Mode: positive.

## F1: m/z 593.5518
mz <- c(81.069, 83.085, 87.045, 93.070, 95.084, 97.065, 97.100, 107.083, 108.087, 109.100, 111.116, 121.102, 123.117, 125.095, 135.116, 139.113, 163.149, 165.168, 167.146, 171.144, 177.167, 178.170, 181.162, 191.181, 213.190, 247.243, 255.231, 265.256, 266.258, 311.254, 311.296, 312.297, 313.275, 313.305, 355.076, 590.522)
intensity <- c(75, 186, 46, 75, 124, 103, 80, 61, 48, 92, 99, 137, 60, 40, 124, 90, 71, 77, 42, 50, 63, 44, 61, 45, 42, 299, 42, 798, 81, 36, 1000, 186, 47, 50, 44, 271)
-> Composition C38H73O4+; not identified further. Likely class: Fatty Acyls. Estimated probability 0.99. Retention time: 466 s.
Annotated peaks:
  m/z 81.069 C6H9+
  m/z 83.085 C6H11+
  m/z 87.045 C4H7O2+
  m/z 93.070 C7H9+
  m/z 97.065 C6H9O+
  m/z 97.100 C7H13+
  m/z 109.100 C8H13+
  m/z 111.116 C8H15+
  m/z 121.102 C9H13+
  m/z 123.117 C9H15+
  m/z 135.116 C10H15+
  m/z 139.113 C9H15O+
  m/z 163.149 C12H19+
  m/z 191.181 C14H23+
  m/z 247.243 C18H31+
  m/z 255.231 C16H31O2+
  m/z 311.296 C20H39O2+
  m/z 313.275 C19H37O3+

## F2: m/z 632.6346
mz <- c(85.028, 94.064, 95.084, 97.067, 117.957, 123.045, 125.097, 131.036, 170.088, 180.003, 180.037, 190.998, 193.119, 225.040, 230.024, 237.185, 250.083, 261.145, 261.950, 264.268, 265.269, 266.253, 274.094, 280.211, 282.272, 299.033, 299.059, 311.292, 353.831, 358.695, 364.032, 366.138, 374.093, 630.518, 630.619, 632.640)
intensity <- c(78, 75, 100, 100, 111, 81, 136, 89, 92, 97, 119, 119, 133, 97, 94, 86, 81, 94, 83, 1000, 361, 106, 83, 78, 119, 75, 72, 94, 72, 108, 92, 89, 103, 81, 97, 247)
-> [M+H-H2O]+ of Cer 18:1;O2/24:0, C42H83NO3 (rule-based lipid annotation). Retention time: 477 s.
Annotated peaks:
  m/z 85.028 C4H5O2+
  m/z 95.084 C7H11+
  m/z 123.045 C7H7O2+
  m/z 125.097 C8H13O+
  m/z 237.185 C15H25O2+
  m/z 264.268 C18H34N+
  m/z 632.640 C42H82NO2+ precursor

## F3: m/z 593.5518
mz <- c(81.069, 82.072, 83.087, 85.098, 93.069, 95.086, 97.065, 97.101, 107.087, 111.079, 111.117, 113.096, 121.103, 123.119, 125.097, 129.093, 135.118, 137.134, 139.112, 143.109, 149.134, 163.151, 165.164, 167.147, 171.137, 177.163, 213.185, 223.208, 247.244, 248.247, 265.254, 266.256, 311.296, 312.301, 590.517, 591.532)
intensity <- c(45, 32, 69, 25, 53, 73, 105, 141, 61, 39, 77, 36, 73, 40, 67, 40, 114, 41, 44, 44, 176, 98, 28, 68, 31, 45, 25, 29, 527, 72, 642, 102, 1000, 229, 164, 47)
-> Composition C38H73O4+; not identified further. Estimated probability 0.99. Retention time: 469 s.
Annotated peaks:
  m/z 81.069 C6H9+
  m/z 83.087 C6H11+
  m/z 93.069 C7H9+
  m/z 95.086 C7H11+
  m/z 97.065 C6H9O+
  m/z 97.101 C7H13+
  m/z 107.087 C8H11+
  m/z 111.117 C8H15+
  m/z 125.097 C8H13O+
  m/z 135.118 C10H15+
  m/z 137.134 C10H17+
  m/z 139.112 C9H15O+
  m/z 149.134 C11H17+
  m/z 177.163 C13H21+
  m/z 247.244 C18H31+
  m/z 265.254 C18H33O+
  m/z 311.296 C20H39O2+

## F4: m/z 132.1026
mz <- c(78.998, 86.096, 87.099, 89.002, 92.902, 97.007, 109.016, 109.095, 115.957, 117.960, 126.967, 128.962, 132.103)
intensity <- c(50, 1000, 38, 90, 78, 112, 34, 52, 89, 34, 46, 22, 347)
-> Likely formula C6H13NO2 ([M+H]+, ion C6H14NO2+). Estimated probability 0.95. Retention time: 471 s.
Annotated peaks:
  m/z 86.096 C5H12N+ (loss of CH2O2)
  m/z 132.103 C6H14NO2+ precursor
Chance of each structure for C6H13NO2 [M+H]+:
  Leucine, CC(C)CC(N)C(=O)O, p=0.50
  Isoleucine, CCC(C)C(N)C(=O)O, p=0.07
  not listed, p=0.43

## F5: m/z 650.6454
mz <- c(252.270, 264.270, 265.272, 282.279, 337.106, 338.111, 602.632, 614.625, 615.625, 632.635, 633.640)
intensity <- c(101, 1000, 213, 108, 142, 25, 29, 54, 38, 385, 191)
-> Fragments are those of a ceramide. Mass fits Cer 18:1;O2/24:0, C42H83NO3, as [M+H]+. Retention time: 452 s.
Annotated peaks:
  m/z 252.270 C17H34N+
  m/z 264.270 C18H34N+
  m/z 282.279 C18H36NO+
  m/z 614.625 C42H80NO+ (loss of 2 H2O)
  m/z 632.635 C42H82NO2+ (loss of H2O)

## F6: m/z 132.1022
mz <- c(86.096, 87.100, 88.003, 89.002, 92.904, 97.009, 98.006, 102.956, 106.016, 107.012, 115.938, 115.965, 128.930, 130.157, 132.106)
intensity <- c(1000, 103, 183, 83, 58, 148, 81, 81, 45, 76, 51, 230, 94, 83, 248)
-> Likely formula C6H13NO2 ([M+H]+, ion C6H14NO2+). Estimated probability 0.96. Retention time: 438 s.
Annotated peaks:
  m/z 86.096 C5H12N+ (loss of CH2O2)
Chance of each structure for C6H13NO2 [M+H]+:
  Leucine, CC(C)CC(N)C(=O)O, p=0.13
  Isoleucine, CCC(C)C(N)C(=O)O, p=0.06
  Norleucine, CCCCC(N)C(=O)O, p=0.04
  not listed, p=0.77

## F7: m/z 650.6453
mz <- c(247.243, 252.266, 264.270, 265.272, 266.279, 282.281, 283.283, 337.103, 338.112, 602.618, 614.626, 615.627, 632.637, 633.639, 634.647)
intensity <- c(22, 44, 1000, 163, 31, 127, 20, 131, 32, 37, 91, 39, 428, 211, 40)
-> Level 3: Cer 18:1;O2/24:0 | C42H83NO3 | [M+H]+. Retention time: 453 s.
Annotated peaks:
  m/z 264.270 C18H34N+
  m/z 282.281 C18H36NO+
  m/z 614.626 C42H80NO+ (loss of 2 H2O)
  m/z 632.637 C42H82NO2+ (loss of H2O)

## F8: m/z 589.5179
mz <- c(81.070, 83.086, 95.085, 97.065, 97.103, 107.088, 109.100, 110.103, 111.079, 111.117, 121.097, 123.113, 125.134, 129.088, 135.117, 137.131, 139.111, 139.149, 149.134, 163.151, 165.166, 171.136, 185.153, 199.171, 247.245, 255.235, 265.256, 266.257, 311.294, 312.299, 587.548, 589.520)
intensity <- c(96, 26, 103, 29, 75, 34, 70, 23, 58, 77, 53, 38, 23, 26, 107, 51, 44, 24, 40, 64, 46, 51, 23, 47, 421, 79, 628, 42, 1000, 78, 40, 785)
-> Likely formula C36H70O4 ([M+Na]+, ion C36H70NaO4+). Likely class: Fatty Acyls. This ion alone may not settle the call. Estimated probability 0.92. Retention time: 480 s.
Annotated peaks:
  m/z 81.070 C6H9+
  m/z 95.085 C7H11+
  m/z 111.079 C5H12NaO+
  m/z 111.117 C8H15+
  m/z 135.117 C10H15+
  m/z 139.111 C9H15O+
  m/z 199.171 C12H23O2+
  m/z 311.294 C20H39O2+
  m/z 589.520 C36H70NaO4+ precursor

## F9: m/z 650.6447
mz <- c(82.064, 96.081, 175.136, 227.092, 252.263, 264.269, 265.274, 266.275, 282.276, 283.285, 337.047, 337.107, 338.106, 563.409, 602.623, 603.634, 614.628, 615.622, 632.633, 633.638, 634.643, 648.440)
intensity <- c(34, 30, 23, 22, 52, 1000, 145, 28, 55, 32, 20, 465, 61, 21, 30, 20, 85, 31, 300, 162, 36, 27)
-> Likely formula C42H83NO3 ([M+H]+, ion C42H84NO3+). Estimated probability 0.97. Retention time: 420 s.
Annotated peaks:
  m/z 264.269 C18H34N+
  m/z 614.628 C42H80NO+ (loss of 2 H2O)
  m/z 632.633 C42H82NO2+ (loss of H2O)

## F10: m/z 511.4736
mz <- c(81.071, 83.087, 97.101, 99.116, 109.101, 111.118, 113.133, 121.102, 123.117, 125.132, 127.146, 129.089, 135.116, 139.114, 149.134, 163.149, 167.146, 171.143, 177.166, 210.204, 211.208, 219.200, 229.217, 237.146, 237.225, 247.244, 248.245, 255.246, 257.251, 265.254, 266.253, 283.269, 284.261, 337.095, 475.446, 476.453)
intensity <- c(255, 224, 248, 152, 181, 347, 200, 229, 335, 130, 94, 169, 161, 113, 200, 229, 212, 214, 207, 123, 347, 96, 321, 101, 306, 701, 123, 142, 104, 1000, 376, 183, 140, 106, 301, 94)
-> Composition C32H63O4+; not identified further. Estimated probability 1.00. Retention time: 479 s.
Annotated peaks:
  m/z 81.071 C6H9+
  m/z 83.087 C6H11+
  m/z 97.101 C7H13+
  m/z 99.116 C7H15+
  m/z 109.101 C8H13+
  m/z 111.118 C8H15+
  m/z 113.133 C8H17+
  m/z 121.102 C9H13+
  m/z 123.117 C9H15+
  m/z 125.132 C9H17+
  m/z 135.116 C10H15+
  m/z 163.149 C12H19+
  m/z 229.217 C14H29O2+
  m/z 247.244 C18H31+
  m/z 265.254 C18H33O+

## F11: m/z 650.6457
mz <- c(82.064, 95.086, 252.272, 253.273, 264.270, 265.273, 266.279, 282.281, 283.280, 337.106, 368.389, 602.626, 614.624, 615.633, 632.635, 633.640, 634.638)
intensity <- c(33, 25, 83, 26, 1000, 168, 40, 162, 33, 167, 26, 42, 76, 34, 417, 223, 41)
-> ceramide; Cer 18:1;O2/24:0; C42H83NO3; [M+H]+. Retention time: 454 s.
Annotated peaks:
  m/z 264.270 C18H34N+
  m/z 282.281 C18H36NO+
  m/z 602.626 C41H80NO+ (loss of CH4O2)
  m/z 614.624 C42H80NO+ (loss of 2 H2O)
  m/z 632.635 C42H82NO2+ (loss of H2O)

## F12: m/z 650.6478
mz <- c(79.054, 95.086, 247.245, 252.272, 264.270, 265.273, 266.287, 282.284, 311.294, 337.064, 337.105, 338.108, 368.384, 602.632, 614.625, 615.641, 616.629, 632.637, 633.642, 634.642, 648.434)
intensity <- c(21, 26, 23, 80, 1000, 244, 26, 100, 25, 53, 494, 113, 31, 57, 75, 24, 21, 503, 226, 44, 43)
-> Likely formula C42H83NO3 ([M+H]+, ion C42H84NO3+). Likely class: Sphingolipids. Estimated probability 0.97. Retention time: 420 s.
Annotated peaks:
  m/z 264.270 C18H34N+
  m/z 614.625 C42H80NO+ (loss of 2 H2O)
  m/z 632.637 C42H82NO2+ (loss of H2O)

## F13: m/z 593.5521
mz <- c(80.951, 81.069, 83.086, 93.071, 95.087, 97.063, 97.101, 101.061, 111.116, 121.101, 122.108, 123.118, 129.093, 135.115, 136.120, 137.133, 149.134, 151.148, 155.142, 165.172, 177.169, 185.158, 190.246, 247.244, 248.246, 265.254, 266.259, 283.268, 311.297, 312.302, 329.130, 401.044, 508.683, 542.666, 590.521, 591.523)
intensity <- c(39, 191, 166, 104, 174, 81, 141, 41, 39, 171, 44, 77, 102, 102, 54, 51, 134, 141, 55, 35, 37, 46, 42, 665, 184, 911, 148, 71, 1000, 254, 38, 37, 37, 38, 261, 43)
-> Composition C38H73O4+; not identified further. Estimated probability 0.99. Retention time: 467 s.
Annotated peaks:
  m/z 81.069 C6H9+
  m/z 83.086 C6H11+
  m/z 93.071 C7H9+
  m/z 95.087 C7H11+
  m/z 97.101 C7H13+
  m/z 121.101 C9H13+
  m/z 137.133 C10H17+
  m/z 149.134 C11H17+
  m/z 151.148 C11H19+
  m/z 247.244 C18H31+
  m/z 265.254 C18H33O+
  m/z 311.297 C20H39O2+

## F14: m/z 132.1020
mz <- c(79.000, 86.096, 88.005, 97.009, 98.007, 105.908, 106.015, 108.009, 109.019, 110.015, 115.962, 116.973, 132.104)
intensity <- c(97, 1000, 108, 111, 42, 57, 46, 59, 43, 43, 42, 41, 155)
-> Likely formula C6H13NO2 ([M+H]+, ion C6H14NO2+). Estimated probability 0.96. Retention time: 438 s.
Annotated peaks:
  m/z 86.096 C5H12N+ (loss of CH2O2)
  m/z 132.104 C6H14NO2+ precursor
Chance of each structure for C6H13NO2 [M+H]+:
  Leucine, CC(C)CC(N)C(=O)O, p=0.13
  Isoleucine, CCC(C)C(N)C(=O)O, p=0.06
  Norleucine, CCCCC(N)C(=O)O, p=0.04
  not listed, p=0.77

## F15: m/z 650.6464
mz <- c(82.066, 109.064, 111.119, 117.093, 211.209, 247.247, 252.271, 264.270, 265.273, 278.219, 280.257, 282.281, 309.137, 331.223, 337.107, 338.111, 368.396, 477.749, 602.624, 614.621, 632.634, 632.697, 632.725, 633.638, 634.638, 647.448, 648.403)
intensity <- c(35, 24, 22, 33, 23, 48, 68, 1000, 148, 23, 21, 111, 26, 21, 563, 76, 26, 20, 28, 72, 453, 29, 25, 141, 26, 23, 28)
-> [M+H]+ of Cer 18:1;O2/24:0, C42H83NO3 (rule-based lipid annotation). Double-bond positions are not determined. Retention time: 421 s.
Annotated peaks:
  m/z 264.270 C18H34N+
  m/z 282.281 C18H36NO+
  m/z 614.621 C42H80NO+ (loss of 2 H2O)
  m/z 632.634 C42H82NO2+ (loss of H2O)

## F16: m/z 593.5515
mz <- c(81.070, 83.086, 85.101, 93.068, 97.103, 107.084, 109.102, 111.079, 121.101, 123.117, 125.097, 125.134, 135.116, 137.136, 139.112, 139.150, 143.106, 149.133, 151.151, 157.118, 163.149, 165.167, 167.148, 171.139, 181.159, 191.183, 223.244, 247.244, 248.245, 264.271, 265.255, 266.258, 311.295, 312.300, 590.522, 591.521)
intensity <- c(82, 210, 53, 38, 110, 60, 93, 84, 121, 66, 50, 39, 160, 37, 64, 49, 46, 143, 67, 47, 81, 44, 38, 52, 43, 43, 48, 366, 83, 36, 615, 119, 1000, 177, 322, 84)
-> Composition C38H73O4+; not identified further. Estimated probability 0.99. Retention time: 468 s.
Annotated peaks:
  m/z 81.070 C6H9+
  m/z 83.086 C6H11+
  m/z 85.101 C6H13+
  m/z 97.103 C7H13+
  m/z 107.084 C8H11+
  m/z 109.102 C8H13+
  m/z 111.079 C7H11O+
  m/z 121.101 C9H13+
  m/z 123.117 C9H15+
  m/z 125.097 C8H13O+
  m/z 135.116 C10H15+
  m/z 139.112 C9H15O+
  m/z 143.106 C8H15O2+
  m/z 149.133 C11H17+
  m/z 163.149 C12H19+
  m/z 171.139 C10H19O2+
  m/z 181.159 C12H21O+
  m/z 247.244 C18H31+
  m/z 311.295 C20H39O2+

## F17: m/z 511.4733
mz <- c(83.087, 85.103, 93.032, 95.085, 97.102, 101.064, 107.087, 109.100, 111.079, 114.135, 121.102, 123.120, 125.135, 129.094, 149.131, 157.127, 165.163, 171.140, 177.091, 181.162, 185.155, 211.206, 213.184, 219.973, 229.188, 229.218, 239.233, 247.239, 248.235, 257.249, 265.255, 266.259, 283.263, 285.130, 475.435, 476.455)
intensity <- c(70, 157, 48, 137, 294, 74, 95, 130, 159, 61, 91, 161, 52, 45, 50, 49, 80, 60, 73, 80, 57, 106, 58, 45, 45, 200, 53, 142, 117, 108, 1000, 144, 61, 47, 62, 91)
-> Composition C32H63O4+; not identified further. Estimated probability 0.98. Retention time: 478 s.
Annotated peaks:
  m/z 85.103 C6H13+
  m/z 95.085 C7H11+
  m/z 97.102 C7H13+
  m/z 109.100 C8H13+
  m/z 121.102 C9H13+
  m/z 165.163 C12H21+
  m/z 171.140 C10H19O2+
  m/z 185.155 C11H21O2+
  m/z 211.206 C14H27O+
  m/z 213.184 C13H25O2+
  m/z 229.218 C14H29O2+
  m/z 257.249 C16H33O2+
  m/z 265.255 C18H33O+
  m/z 283.263 C18H35O2+

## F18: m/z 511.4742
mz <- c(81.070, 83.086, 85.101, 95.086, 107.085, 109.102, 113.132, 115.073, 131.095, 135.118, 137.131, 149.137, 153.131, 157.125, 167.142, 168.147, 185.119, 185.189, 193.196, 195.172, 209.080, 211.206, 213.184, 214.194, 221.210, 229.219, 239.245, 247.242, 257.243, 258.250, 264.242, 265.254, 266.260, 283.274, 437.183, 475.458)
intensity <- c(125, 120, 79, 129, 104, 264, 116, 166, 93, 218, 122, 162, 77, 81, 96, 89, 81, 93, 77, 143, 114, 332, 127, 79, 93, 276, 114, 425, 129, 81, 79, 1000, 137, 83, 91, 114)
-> Composition C32H63O4+; not identified further. Likely class: Fatty Acyls. Estimated probability 0.99. Retention time: 477 s.
Annotated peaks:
  m/z 81.070 C6H9+
  m/z 83.086 C6H11+
  m/z 85.101 C6H13+
  m/z 95.086 C7H11+
  m/z 107.085 C8H11+
  m/z 109.102 C8H13+
  m/z 113.132 C8H17+
  m/z 135.118 C10H15+
  m/z 167.142 C11H19O+
  m/z 185.119 C10H17O3+
  m/z 193.196 C14H25+
  m/z 211.206 C14H27O+
  m/z 213.184 C13H25O2+
  m/z 247.242 C18H31+
  m/z 265.254 C18H33O+

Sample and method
Instrument: maXis
Sample: run type: blank
Title: CMI - UVA Fecal Metabolomics 10.11.2018
Keywords: CMI, GNPS, Fecal, Metabolomics
